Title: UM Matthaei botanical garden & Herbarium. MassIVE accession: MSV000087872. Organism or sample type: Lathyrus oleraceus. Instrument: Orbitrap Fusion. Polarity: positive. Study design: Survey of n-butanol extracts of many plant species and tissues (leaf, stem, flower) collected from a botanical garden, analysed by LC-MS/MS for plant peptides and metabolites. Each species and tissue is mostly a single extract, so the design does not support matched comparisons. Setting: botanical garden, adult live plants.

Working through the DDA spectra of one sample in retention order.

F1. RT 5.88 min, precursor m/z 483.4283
483.426:100(precursor) 170.154:36(C10H20NO+) 452.384:17(C26H50N3O3+ loss of CH5N) 297.253:4(C17H33N2O2+) 385.353:4(C21H45N4O2+ loss of C6H10O) 241.227:4(C14H29N2O+)
128.107:3(C7H14NO+) 156.138:2(C9H18NO+) 227.211:2(C13H27N2O+) 199.180:1(C11H23N2O+) 82.906:1
Annotation: Ion C27H55N4O3+, likely [M+H]+ of C27H54N4O3; structure open.

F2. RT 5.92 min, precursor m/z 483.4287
483.427:100(precursor) 156.138:20(C9H18NO+) 227.212:10(C13H27N2O+) 142.123:6(C8H16NO+) 466.398:3(C27H52N3O3+ loss of NH3) 385.354:3(C21H45N4O2+ loss of C6H10O)
213.196:3(C12H25N2O+) 311.272:3 326.113:2 367.343:2(C21H43N4O+) 170.154:1(C10H20NO+) 328.297:1
465.416:1(C27H53N4O2+ loss of H2O) 112.113:1(C7H14N+) 469.206:1 141.138:1(C8H17N2+) 336.354:1
Annotation: Ion C27H55N4O3+, likely [M+H]+ of C27H54N4O3; structure open.

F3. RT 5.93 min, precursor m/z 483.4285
483.427:100(precursor) 156.138:23(C9H18NO+) 227.212:10(C13H27N2O+) 142.123:5(C8H16NO+) 466.401:5(C27H52N3O3+ loss of NH3) 385.353:4(C21H45N4O2+ loss of C6H10O)
213.196:3(C12H25N2O+) 311.270:3(C18H35N2O2+) 367.343:2(C21H43N4O+) 326.113:2 170.154:1(C10H20NO+) 328.295:1(C18H38N3O2+)
155.154:1 112.112:1 465.416:1 141.138:1 469.206:1
Annotation: Ion C27H55N4O3+, likely [M+H]+ of C27H54N4O3; structure open.

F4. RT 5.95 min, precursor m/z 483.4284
483.427:100(precursor) 156.138:20(C9H18NO+) 466.400:14(C27H52N3O3+ loss of NH3) 227.212:10(C13H27N2O+) 142.123:6(C8H16NO+) 385.353:5(C21H45N4O2+ loss of C6H10O)
213.196:4(C12H25N2O+) 311.269:3(C18H35N2O2+) 367.341:2 328.296:2(C18H38N3O2+) 170.154:1(C10H20NO+) 465.417:1(C27H53N4O2+ loss of H2O)
155.154:1(C9H19N2+) 112.113:1(C7H14N+) 141.138:1(C8H17N2+) 326.113:1
Annotation: Ion C27H55N4O3+, likely [M+H]+ of C27H54N4O3; structure open.

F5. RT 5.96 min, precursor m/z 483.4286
483.427:100(precursor) 156.138:21(C9H18NO+) 466.400:17(C27H52N3O3+ loss of NH3) 227.212:12(C13H27N2O+) 142.123:7(C8H16NO+) 385.353:5(C21H45N4O2+ loss of C6H10O)
311.269:5(C18H35N2O2+) 213.196:4(C12H25N2O+) 367.343:4(C21H43N4O+) 170.154:2(C10H20NO+) 328.294:1 112.112:1(C7H14N+)
465.417:1(C27H53N4O2+ loss of H2O) 155.154:1 141.139:1 466.332:1
Annotation: Ion C27H55N4O3+, likely [M+H]+ of C27H54N4O3; structure open.

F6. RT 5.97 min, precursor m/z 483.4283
483.427:100(precursor) 156.138:24(C9H18NO+) 466.400:19(C27H52N3O3+ loss of NH3) 227.212:12(C13H27N2O+) 142.123:7(C8H16NO+) 385.353:5(C21H45N4O2+ loss of C6H10O)
311.269:5(C18H35N2O2+) 213.196:5(C12H25N2O+) 367.343:4(C21H43N4O+) 170.154:1(C10H20NO+) 112.112:1(C7H14N+) 328.296:1(C18H38N3O2+)
465.415:1(C27H53N4O2+ loss of H2O) 155.154:1 141.139:1
Annotation: Ion C27H55N4O3+, likely [M+H]+ of C27H54N4O3; structure open. Class: Fatty Acyls.

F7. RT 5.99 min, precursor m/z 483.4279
483.427:100(precursor) 156.138:23(C9H18NO+) 466.400:19(C27H52N3O3+ loss of NH3) 227.212:11(C13H27N2O+) 142.123:7(C8H16NO+) 385.353:5(C21H45N4O2+ loss of C6H10O)
311.269:5(C18H35N2O2+) 213.196:4(C12H25N2O+) 367.343:4(C21H43N4O+) 112.112:2(C7H14N+) 328.296:1(C18H38N3O2+) 170.154:1(C10H20NO+)
465.417:1 155.154:1 141.138:1
Annotation: Ion C27H55N4O3+, likely [M+H]+ of C27H54N4O3; structure open. Class: Fatty Acyls.

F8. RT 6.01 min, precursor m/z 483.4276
483.427:100(precursor) 156.138:24(C9H18NO+) 466.400:19(C27H52N3O3+ loss of NH3) 227.212:11(C13H27N2O+) 142.123:7(C8H16NO+) 385.353:5(C21H45N4O2+ loss of C6H10O)
311.269:5(C18H35N2O2+) 213.196:4(C12H25N2O+) 367.343:3(C21H43N4O+) 170.154:1(C10H20NO+) 112.112:1(C7H14N+) 328.296:1
465.418:1 141.139:1 155.154:1
Annotation: Ion C27H55N4O3+, likely [M+H]+ of C27H54N4O3; structure open.

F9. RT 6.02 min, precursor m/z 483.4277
483.427:100(precursor) 156.138:21(C9H18NO+) 466.400:19(C27H52N3O3+ loss of NH3) 227.212:10(C13H27N2O+) 142.123:6(C8H16NO+) 385.353:4(C21H45N4O2+ loss of C6H10O)
311.269:4(C18H35N2O2+) 367.343:4(C21H43N4O+) 213.196:4(C12H25N2O+) 112.112:1(C7H14N+) 328.297:1(C18H38N3O2+) 170.153:1(C10H20NO+)
155.154:1 141.139:1 465.416:1
Annotation: Ion C27H55N4O3+, likely [M+H]+ of C27H54N4O3; structure open.

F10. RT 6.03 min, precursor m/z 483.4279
483.427:100(precursor) 156.138:22(C9H18NO+) 466.400:18(C27H52N3O3+ loss of NH3) 227.212:10(C13H27N2O+) 142.123:6(C8H16NO+) 385.353:5(C21H45N4O2+ loss of C6H10O)
311.269:4(C18H35N2O2+) 213.196:4(C12H25N2O+) 367.343:3(C21H43N4O+) 328.296:1(C18H38N3O2+) 170.154:1(C10H20NO+) 465.418:1(C27H53N4O2+ loss of H2O)
112.112:1(C7H14N+) 141.139:1 155.154:1 227.234:1
Annotation: Ion C27H55N4O3+, likely [M+H]+ of C27H54N4O3; structure open.

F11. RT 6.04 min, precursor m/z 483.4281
483.427:100(precursor) 156.138:21(C9H18NO+) 466.401:17(C27H52N3O3+ loss of NH3) 227.212:10(C13H27N2O+) 142.123:6(C8H16NO+) 385.355:5
311.270:4(C18H35N2O2+) 213.196:4(C12H25N2O+) 367.342:3(C21H43N4O+) 112.113:2(C7H14N+) 170.155:2(C10H20NO+) 425.716:1
336.397:1 146.170:1 206.233:1 82.904:1
Annotation: Ion C27H55N4O3+, likely [M+H]+ of C27H54N4O3; structure open.

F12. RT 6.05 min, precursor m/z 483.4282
483.427:100(precursor) 156.138:19(C9H18NO+) 466.402:16(C27H52N3O3+ loss of NH3) 227.211:7(C13H27N2O+) 142.123:5(C8H16NO+) 213.196:5(C12H25N2O+)
170.153:4(C10H20NO+) 311.268:4 385.356:4 367.346:4 449.456:2 306.134:2
74.873:2 133.884:2 131.919:2
Annotation: Ion C27H55N4O3+, likely [M+H]+ of C27H54N4O3; structure open.

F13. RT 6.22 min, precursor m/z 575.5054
575.504:100(precursor) 95.086:46(C7H11+) 81.071:43(C6H9+) 57.071:24(C4H9+) 109.101:23(C8H13+) 67.055:19(C5H7+)
123.117:18(C9H15+) 85.102:17(C6H13+) 71.086:17(C5H11+) 83.086:15(C6H11+) 69.070:14(C5H9+) 97.102:13(C7H13+)
121.101:12(C9H13+) 263.235:11 137.132:10(C10H17+) 239.237:10(C16H31O+) 93.071:9(C7H9+) 313.275:7(C19H37O3+)
79.055:7(C6H7+) 476.870:6 133.101:6(C10H13+) 190.945:6 469.054:6 55.055:5(C4H7+)
169.206:5 76.047:5
Annotation: Ion C37H67O4+, likely [M+H-H2O]+ of C37H68O5; structure open.

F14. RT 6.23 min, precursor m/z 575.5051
575.503:100(precursor) 81.071:40(C6H9+) 95.086:38(C7H11+) 71.086:30(C5H11+) 109.102:28(C8H13+) 57.071:28(C4H9+)
67.055:25(C5H7+) 85.102:22(C6H13+) 83.086:19(C6H11+) 123.117:17(C9H15+) 97.102:13(C7H13+) 69.071:12(C5H9+)
263.236:9(C18H31O+) 121.101:8(C9H13+) 79.055:8(C6H7+) 239.238:7(C16H31O+) 93.071:6(C7H9+) 107.086:6(C8H11+)
533.719:6 133.101:5(C10H13+) 109.108:5 223.756:5 174.899:5 136.917:5
91.054:4(C7H7+)
Annotation: Ion C37H67O4+, likely [M+H-H2O]+ of C37H68O5; structure open.

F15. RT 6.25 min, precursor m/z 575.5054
575.504:100(precursor) 95.086:47(C7H11+) 81.071:37(C6H9+) 109.102:31(C8H13+) 57.071:29(C4H9+) 71.086:25(C5H11+)
67.055:20(C5H7+) 83.086:20(C6H11+) 123.117:16(C9H15+) 85.102:16(C6H13+) 263.236:14(C18H31O+) 97.102:13(C7H13+)
69.071:11(C5H9+) 239.236:10(C16H31O+) 93.070:9(C7H9+) 79.055:8(C6H7+) 137.132:8(C10H17+) 135.117:7(C10H15+)
313.273:7(C19H37O3+) 161.132:7(C12H17+) 55.055:5(C4H7+) 171.204:5 121.102:4(C9H13+) 85.998:4
53.025:4
Annotation: Ion C37H67O4+, likely [M+H-H2O]+ of C37H68O5; structure open.

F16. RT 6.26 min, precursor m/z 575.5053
575.503:100(precursor) 95.086:37(C7H11+) 81.070:34(C6H9+) 57.071:23(C4H9+) 71.086:22(C5H11+) 67.055:20(C5H7+)
109.102:19(C8H13+) 83.086:17(C6H11+) 69.071:12(C5H9+) 85.102:12(C6H13+) 123.117:11(C9H15+) 239.237:11(C16H31O+)
97.102:10(C7H13+) 263.237:9(C18H31O+) 137.132:8(C10H17+) 93.070:8(C7H9+) 121.102:7(C9H13+) 55.055:6(C4H7+)
135.117:6(C10H15+) 79.055:5(C6H7+) 350.390:5 99.080:5(C6H11O+) 439.888:5
Annotation: Ion C37H67O4+, likely [M+H-H2O]+ of C37H68O5; structure open.

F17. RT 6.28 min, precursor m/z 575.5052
575.504:100(precursor) 95.086:39(C7H11+) 81.070:39(C6H9+) 67.055:27(C5H7+) 109.102:27(C8H13+) 57.071:26(C4H9+)
83.086:19(C6H11+) 71.086:18(C5H11+) 97.102:15(C7H13+) 123.117:15(C9H15+) 239.237:14(C16H31O+) 85.102:14(C6H13+)
93.070:10(C7H9+) 121.102:9(C9H13+) 263.238:8(C18H31O+) 137.132:8(C10H17+) 69.071:8(C5H9+) 105.070:7(C8H9+)
107.086:6(C8H11+) 245.226:6(C18H29+) 328.134:5 114.074:5 414.126:5 404.925:4
264.117:4 55.055:4(C4H7+) 178.839:4 63.054:4 63.987:4
Annotation: Ion C37H67O4+, likely [M+H-H2O]+ of C37H68O5; structure open.

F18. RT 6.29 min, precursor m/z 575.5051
575.504:100(precursor) 95.086:45(C7H11+) 81.070:39(C6H9+) 71.086:26(C5H11+) 57.071:25(C4H9+) 109.101:25(C8H13+)
83.086:23(C6H11+) 67.055:19(C5H7+) 123.117:14(C9H15+) 85.102:14(C6H13+) 69.071:14(C5H9+) 97.102:11(C7H13+)
239.237:11(C16H31O+) 93.070:9(C7H9+) 137.133:8(C10H17+) 263.236:7(C18H31O+) 121.101:7(C9H13+) 107.085:6(C8H11+)
149.133:5(C11H17+) 133.101:5(C10H13+) 135.117:5(C10H15+) 347.411:5 163.150:4 121.126:4
293.917:4 171.814:4 161.132:4(C12H17+) 159.923:4
Annotation: Ion C37H67O4+, likely [M+H-H2O]+ of C37H68O5; structure open.
